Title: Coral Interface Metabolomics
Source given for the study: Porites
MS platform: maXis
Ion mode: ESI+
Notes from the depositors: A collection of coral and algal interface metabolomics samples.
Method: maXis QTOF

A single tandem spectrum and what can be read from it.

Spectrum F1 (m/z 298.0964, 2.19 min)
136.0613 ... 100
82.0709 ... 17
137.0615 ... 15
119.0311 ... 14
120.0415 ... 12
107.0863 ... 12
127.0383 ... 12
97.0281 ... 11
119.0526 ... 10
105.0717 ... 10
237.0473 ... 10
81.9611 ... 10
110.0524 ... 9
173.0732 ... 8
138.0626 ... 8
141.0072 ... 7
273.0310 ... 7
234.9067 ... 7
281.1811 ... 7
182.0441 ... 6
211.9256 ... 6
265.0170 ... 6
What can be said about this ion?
Likely formula C11H15N5O3S ([M+H]+, ion C11H16N5O3S+).
Peak assignments: 136.0613 C5H6N5+ (C6H10O3S lost) | 127.0383 C6H7O3+ (C5H9N5S lost) | 119.0526 C5H11OS+ (C6H5N5O2 lost) | 107.0863 C8H11+ (C3H5N5O3S lost) | 97.0281 C5H5O2+
